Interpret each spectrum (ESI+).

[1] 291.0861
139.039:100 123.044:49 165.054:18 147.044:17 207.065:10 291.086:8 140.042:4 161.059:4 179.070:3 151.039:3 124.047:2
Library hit: epicatechin; C15H14O6; [M+H]+; Oc1cc(O)c2c(c1)OC(c1ccc(O)c(O)c1)C(O)C2. The isomer 3`,4,4`,5,7-Pentahydroxyflavan (Oc1cc(O)c2c(c1)OC(c1ccc(O)c(O)c1)CC2O) fits about as well. Elutes at 1.1 min.

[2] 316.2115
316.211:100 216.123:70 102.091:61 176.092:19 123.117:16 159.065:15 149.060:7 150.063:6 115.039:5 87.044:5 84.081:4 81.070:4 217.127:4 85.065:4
C16H30NO5+; most likely C16H29NO5 as [M+H]+. No structure assigned. Estimated probability 0.98. Elutes at 1.2 min.
Structure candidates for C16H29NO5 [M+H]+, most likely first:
- COC(=O)CCC(=O)OCCN1C(C)(C)CC(O)CC1(C)C, p=49%
- C=C(CC(=O)OC)OOCCN1C(C)(C)CC(O)CC1(C)C, p=6%
- COC(=O)CCC(=O)OCCN1C(C)(C)CCC(O)C1(C)C, p=3%
- not listed, p=42%

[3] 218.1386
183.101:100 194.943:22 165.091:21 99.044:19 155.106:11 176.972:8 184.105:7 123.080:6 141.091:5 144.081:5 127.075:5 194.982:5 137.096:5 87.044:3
Ion formula C10H20NO4+; adduct and structure open. Estimated probability 1.00. Elutes at 1.3 min.

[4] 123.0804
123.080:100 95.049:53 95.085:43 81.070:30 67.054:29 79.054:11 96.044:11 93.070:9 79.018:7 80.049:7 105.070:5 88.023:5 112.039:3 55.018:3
Ion formula C8H11O+; adduct and structure open. Estimated probability 1.00. Elutes at 1.3 min.

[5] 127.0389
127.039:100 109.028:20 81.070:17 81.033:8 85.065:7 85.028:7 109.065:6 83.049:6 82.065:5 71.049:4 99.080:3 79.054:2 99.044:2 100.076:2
Ion formula C6H7O3+; adduct and structure open. Estimated probability 1.00. Elutes at 1.3 min.

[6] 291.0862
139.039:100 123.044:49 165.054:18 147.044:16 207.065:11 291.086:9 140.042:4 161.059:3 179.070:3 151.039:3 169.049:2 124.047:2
Level 2: epicatechin | C15H14O6 | [M+H]+ | Oc1cc(O)c2c(c1)OC(c1ccc(O)c(O)c1)C(O)C2 The isomer 3`,4,4`,5,7-Pentahydroxyflavan (Oc1cc(O)c2c(c1)OC(c1ccc(O)c(O)c1)CC2O) fits about as well. Elutes at 1.3 min.

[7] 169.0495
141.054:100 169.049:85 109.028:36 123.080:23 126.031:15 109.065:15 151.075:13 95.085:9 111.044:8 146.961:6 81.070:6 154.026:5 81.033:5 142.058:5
Ion formula C8H9O4+; adduct and structure open. Estimated probability 1.00. Elutes at 1.3 min.

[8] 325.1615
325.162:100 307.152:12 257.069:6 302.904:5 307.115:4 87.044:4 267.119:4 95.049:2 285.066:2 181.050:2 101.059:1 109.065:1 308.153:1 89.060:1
C15H26NaO6+; most likely C15H26O6 as [M+Na]+. No structure assigned. Estimated probability 0.92. Elutes at 1.4 min.

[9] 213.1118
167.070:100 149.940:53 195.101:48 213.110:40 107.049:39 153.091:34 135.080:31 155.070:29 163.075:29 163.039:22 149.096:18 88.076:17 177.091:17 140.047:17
C11H17O4+; most likely C11H16O4 as [M+H]+. No structure assigned. Estimated probability 0.97. Elutes at 1.5 min.

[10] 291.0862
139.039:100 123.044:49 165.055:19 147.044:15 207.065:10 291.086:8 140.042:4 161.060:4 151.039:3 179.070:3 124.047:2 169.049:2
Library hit: epicatechin; C15H14O6; [M+H]+; Oc1cc(O)c2c(c1)OC(c1ccc(O)c(O)c1)C(O)C2. The isomer 3`,4,4`,5,7-Pentahydroxyflavan (Oc1cc(O)c2c(c1)OC(c1ccc(O)c(O)c1)CC2O) fits about as well. Belongs to Flavonoids. Elutes at 1.5 min.

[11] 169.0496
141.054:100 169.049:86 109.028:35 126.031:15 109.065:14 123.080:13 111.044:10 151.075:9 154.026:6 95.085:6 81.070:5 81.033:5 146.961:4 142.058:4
Ion formula C8H9O4+; adduct and structure open. Estimated probability 1.00. Elutes at 1.5 min.

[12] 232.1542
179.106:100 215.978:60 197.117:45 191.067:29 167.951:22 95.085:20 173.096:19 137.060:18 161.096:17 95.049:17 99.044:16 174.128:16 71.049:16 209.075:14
C11H22NO4+; most likely C11H18O4 as [M+NH4]+. No structure assigned. Estimated probability 0.92. Elutes at 1.6 min.

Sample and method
Source given for the study: built environment
MS platform: Q Exactive
Preparation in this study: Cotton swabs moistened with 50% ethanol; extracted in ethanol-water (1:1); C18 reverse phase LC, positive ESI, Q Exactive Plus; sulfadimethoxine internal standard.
Sample metadata: surface location: floor_by_exit; material: linoleum surface swab; setting: teaching building; extract: 50% ethanol; method: C18 positive ESI Q Exactive Plus
Data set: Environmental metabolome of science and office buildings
